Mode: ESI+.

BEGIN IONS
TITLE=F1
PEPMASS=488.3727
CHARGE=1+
81.0700 84 C6H9+
83.0857 27 C6H11+
93.0698 14 C7H9+
95.0855 95 C7H11+
97.1011 34 C7H13+
107.0857 18 C8H11+
109.1012 94 C8H13+
111.1167 15 C8H15+
113.0596 28 C6H9O2+
119.0856 28 C9H11+
121.1012 28 C9H13+
123.1166 32 C9H15+
131.0853 12 C10H11+
133.1012 15 C10H13+
135.1167 22 C10H15+
137.0962 21 C9H13O+
137.1325 18 C10H17+
145.1013 13 C11H13+
147.0804 14 C10H11O+
147.1171 17 C11H15+
149.1325 16 C11H17+
151.1478 16 C11H19+
159.1167 17 C12H15+
161.1321 13 C12H17+
165.0910 100 C10H13O2+
173.1327 24 C13H17+
175.1483 16 C13H19+
187.1483 19 C14H19+
189.1642 14 C14H21+
193.1589 15 C13H21O+
195.1377 16 C12H19O2+
209.1538 18 C13H21O2+
271.2417 49 C20H31+
289.2525 32 C20H33O+
305.2476 13 C20H33O2+
307.2624 58 C20H35O2+
END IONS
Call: Composition C30H50NO4+; not identified further. RT = 7.0 min

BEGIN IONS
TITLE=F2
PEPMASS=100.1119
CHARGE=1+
82.0653 4
83.0605 1
83.0857 25 C6H11+ (NH3 lost)
100.1120 100 C6H14N+ precursor
END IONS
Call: Composition C6H14N+; not identified further. RT = 7.4 min

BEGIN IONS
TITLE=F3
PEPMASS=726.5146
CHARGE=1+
81.0699 19 C6H9+
95.0854 27 C7H11+
97.0647 13 C6H9O+
97.1011 11 C7H13+
107.0854 33 C8H11+
109.1011 26 C8H13+
121.1010 25 C9H13+
125.0596 28 C7H9O2+
125.0959 29 C8H13O+
127.0752 13 C7H11O2+
135.1166 9 C10H15+
137.0960 14 C9H13O+
137.1323 11 C10H17+
143.0701 100 C7H11O3+
147.1167 10 C11H15+
149.1324 17 C11H17+
155.1429 12 C10H19O+
165.0909 13 C10H13O2+
165.1274 10 C11H17O+
167.1429 19 C11H19O+
171.1017 19 C9H15O3+
177.1636 26 C13H21+
183.1014 95 C10H15O3+
195.1379 11 C12H19O2+
195.1741 24 C13H23O+
203.1793 9 C15H23+
241.1430 26 C13H21O4+
263.1639 9 C16H23O3+
281.1742 17 C16H25O4+
301.2155 21 C20H29O2+
319.2262 34 C20H31O3+
337.2367 61 C20H33O4+
355.2476 76 C20H35O5+
673.4666 11 C40H65O8+ (2 H2O + NH3 lost)
691.4776 20 C40H67O9+ (H2O + NH3 lost)
709.4879 64 C40H69O10+ (NH3 lost)
END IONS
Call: Composition C40H72NO10+; not identified further. RT = 7.5 min

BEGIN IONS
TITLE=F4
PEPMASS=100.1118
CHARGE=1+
82.0652 3
83.0856 48 C6H11+ (NH3 lost)
100.1120 100 C6H14N+ precursor
END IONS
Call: Composition C6H14N+; not identified further. RT = 7.5 min

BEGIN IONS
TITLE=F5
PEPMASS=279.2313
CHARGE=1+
79.0544 4 C6H7+
81.0700 100 C6H9+
91.0541 6 C7H7+
91.9220 5
93.0700 6 C7H9+
95.0855 95 C7H11+
97.1006 5 C7H13+
101.0268 4
104.0046 4
107.0855 17 C8H11+
109.1011 46 C8H13+
121.1011 18 C9H13+
123.1167 20 C9H15+
132.8857 5
135.1170 5 C10H15+
137.1324 16 C10H17+
145.0998 4
149.0231 33
149.1321 5 C11H17+
151.1479 6 C11H19+
156.0112 6
173.1327 6
191.1428 5 C13H19O+ (C5H12O lost)
197.1124 4
204.0437 9
219.0565 34
223.1704 6
243.2098 5 C18H27+ (2 H2O lost)
261.2212 10 C18H29O+ (H2O lost)
279.2309 62 C18H31O2+ precursor
END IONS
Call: Composition C18H31O2+; not identified further. RT = 6.5 min

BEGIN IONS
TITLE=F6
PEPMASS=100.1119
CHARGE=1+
82.0651 7
83.0856 38 C6H11+ (NH3 lost)
100.1120 100 C6H14N+ precursor
END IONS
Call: Composition C6H14N+; not identified further. RT = 7.1 min

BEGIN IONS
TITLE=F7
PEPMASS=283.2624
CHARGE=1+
79.0543 11 C6H7+
81.0699 74 C6H9+
83.0856 84 C6H11+
85.1013 77 C6H13+
89.0598 8
93.0698 33 C7H9+
95.0854 98 C7H11+
97.0648 41 C6H9O+
97.1011 100 C7H13+
99.0801 6 C6H11O+
107.0855 48 C8H11+
109.1009 51 C8H13+
111.0803 25 C7H11O+
111.1167 35 C8H15+
115.0757 22 C6H11O2+
121.1011 83 C9H13+
123.1168 25 C9H15+
125.0961 35 C8H13O+
129.0915 7 C7H13O2+
135.1167 80 C10H15+
137.1322 9 C10H17+
139.1118 45 C9H15O+
143.1066 10 C8H15O2+
149.1325 77 C11H17+
153.1272 27 C10H17O+
163.1483 45
167.1433 26 C11H19O+
177.1634 41
181.1591 18 C12H21O+
184.8888 9
191.1795 41
205.1947 7 C15H25+ (C3H10O2 lost)
213.1855 6 C13H25O2+ (C5H10 lost)
247.2420 82 C18H31+ (2 H2O lost)
265.2526 56 C18H33O+ (H2O lost)
280.2381 5
END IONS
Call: Composition C18H35O2+; not identified further. RT = 6.9 min

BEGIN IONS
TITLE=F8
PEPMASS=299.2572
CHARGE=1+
79.0543 15
81.0700 100 C6H9+
83.0856 68 C6H11+
85.0649 14 C5H9O+
85.1012 6 C6H13+
91.0546 6 C7H7+
93.0700 6 C7H9+
95.0856 64 C7H11+
97.1012 74 C7H13+
103.0214 18
107.0857 29 C8H11+
109.1013 45 C8H13+
111.1170 32 C8H15+
119.0855 16 C9H11+
121.1014 25 C9H13+
123.1168 42 C9H15+
125.0960 6 C8H13O+
125.1324 14 C9H17+
133.1009 25 C10H13+
135.1167 13 C10H15+
137.0961 7 C9H13O+
137.1323 15 C10H17+
141.1273 85 C9H17O+
147.1170 15 C11H15+
149.1320 13 C11H17+
151.1118 6 C10H15O+
161.1325 18 C12H17+
163.1478 12 C12H19+
179.1800 6 C13H23+
184.8890 42
189.1637 6
245.2268 45 C18H29+ (3 H2O lost)
253.2525 19
263.2371 32 C18H31O+ (2 H2O lost)
281.2470 17 C18H33O2+ (H2O lost)
282.2797 6
END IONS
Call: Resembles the [M+H]+ spectrum of FA 18:2 (m/z 281.2475); the precursor differs by +H2O. That gives C18H35O3+. The scaffold is a hypothesis. RT = 6.5 min

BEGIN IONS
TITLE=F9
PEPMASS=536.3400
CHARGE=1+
79.0544 13 C6H7+
81.0700 24 C6H9+
91.0540 11 C7H7+
93.0699 19 C7H9+
95.0856 22 C7H11+
105.0698 17 C8H9+
107.0856 18 C8H11+
109.1010 12 C8H13+
119.0856 23 C9H11+
121.1011 30 C9H13+
131.0855 10 C10H11+
133.1011 18 C10H13+
135.0804 8 C9H11O+
135.1169 11 C10H15+
145.1012 10 C11H13+
147.0804 8 C10H11O+
147.1168 14 C11H15+
149.0961 8 C10H13O+
157.1010 9 C12H13+
161.0963 10 C11H13O+
161.1328 8 C12H17+
171.1166 14 C13H15+
175.1121 9 C12H15O+
177.1637 9 C13H21+
193.1220 12 C12H17O2+
203.1793 16 C15H23+
207.1382 9 C13H19O2+
213.0578 11 C10H13O3S+
215.0735 41 C10H15O3S+
221.1536 9 C14H21O2+
269.2260 20 C20H29+
287.2365 43 C20H31O+
305.2470 100 C20H33O2+
483.2900 8
501.3034 25 C30H45O4S+ (H2O + NH3 lost)
519.3147 16 C30H47O5S+ (NH3 lost)
END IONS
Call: Ion formula probably C30H50NO5S+. RT = 6.5 min

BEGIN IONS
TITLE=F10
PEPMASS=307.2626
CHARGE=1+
79.0544 6 C6H7+
81.0700 66 C6H9+
83.0856 13 C6H11+
90.9768 5
93.0698 9 C7H9+
95.0855 100 C7H11+
97.1012 9 C7H13+
107.0853 10 C8H11+
109.1011 49 C8H13+
119.0855 5 C9H11+
121.1011 15 C9H13+
123.1167 17 C9H15+
131.0854 7 C10H11+
133.1011 7 C10H13+
135.1167 11 C10H15+
137.1324 10 C10H17+
145.1010 6 C11H13+
147.1171 4 C11H15+
149.0960 4
149.1328 7 C11H17+
151.1479 11 C11H19+
159.1171 5 C12H15+
163.1479 4 C12H19+
165.1637 8 C12H21+
173.1324 9
175.1480 3
181.1219 5 C11H17O2+
187.1484 9
201.1629 5
205.1586 4
209.1534 5 C13H21O2+ (C7H14 lost)
223.1688 5 C14H23O2+ (C6H12 lost)
237.1852 5 C15H25O2+ (C5H10 lost)
271.2413 10 C20H31+ (2 H2O lost)
289.2523 10 C20H33O+ (H2O lost)
307.2622 35 C20H35O2+ precursor
END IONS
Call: C20H34O2, seen as [M+H]+: FA 20:3. RT = 6.8 min

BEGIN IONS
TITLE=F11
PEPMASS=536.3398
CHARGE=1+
79.0544 13 C6H7+
81.0700 28 C6H9+
91.0542 12 C7H7+
93.0699 25 C7H9+
95.0855 35 C7H11+
105.0698 12 C8H9+
107.0855 20 C8H11+
109.1012 23 C8H13+
119.0855 21 C9H11+
121.1011 43 C9H13+
131.0854 12 C10H11+
133.1011 21 C10H13+
135.0803 12 C9H11O+
135.1167 16 C10H15+
141.0910 13 C8H13O2+
145.1011 12 C11H13+
147.1168 17 C11H15+
149.0960 9 C10H13O+
161.1323 9 C12H17+
171.1167 15 C13H15+
177.1639 11 C13H21+
185.1324 16 C14H17+
189.1272 13 C13H17O+
191.1793 13 C14H23+
199.1480 9 C15H19+
203.1794 23 C15H23+
207.1378 12 C13H19O2+
213.0578 24 C10H13O3S+
215.0736 100 C10H15O3S+
221.1537 11 C14H21O2+
269.2260 32 C20H29+
287.2365 76 C20H31O+
305.2470 74 C20H33O2+
483.2927 13 C30H43O3S+ (2 H2O + NH3 lost)
501.3031 32 C30H45O4S+ (H2O + NH3 lost)
519.3132 15 C30H47O5S+ (NH3 lost)
END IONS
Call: Ion formula probably C30H50NO5S+. RT = 6.7 min

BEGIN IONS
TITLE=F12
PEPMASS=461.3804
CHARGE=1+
79.0544 11 C6H7+
81.0700 100 C6H9+
83.0858 13 C6H11+
93.0699 21 C7H9+
95.0855 88 C7H11+
97.1010 10 C7H13+
99.0262 6 C5H7S+
101.0420 7 C5H9S+
105.0696 4
107.0853 31 C8H11+
109.1012 69 C8H13+
111.0262 3
111.1169 10 C8H15+
119.0855 15 C9H11+
121.1011 30 C9H13+
123.1168 47 C9H15+
133.1008 7 C10H13+
135.1169 27 C10H15+
137.1324 31 C10H17+
141.0730 3
143.0886 4 C8H15S+
147.1167 7 C11H15+
149.1324 23 C11H17+
155.0889 13 C9H15S+
161.1326 4 C12H17+
163.1474 13 C12H19+
175.1485 4
177.1635 10 C13H21+
203.1794 4
325.2554 13 C20H37OS+
337.2540 14
379.3029 4
393.3199 13 C25H45OS+ (C5H8 lost)
405.3182 4
443.3722 7 C30H51S+ (H2O lost)
461.3807 77 C30H53OS+ precursor
END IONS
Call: Best formula C30H52OS as [M+H]+; not identified further. RT = 7.6 min

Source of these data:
Organism: Homo sapiens
Acquired on: Q Exactive
Clinical group: no disease reported
Material: tooth powder
Extract: methanol-water (1:1)
Method: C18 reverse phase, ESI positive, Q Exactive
Study: phase2 1000 teeth
MassIVE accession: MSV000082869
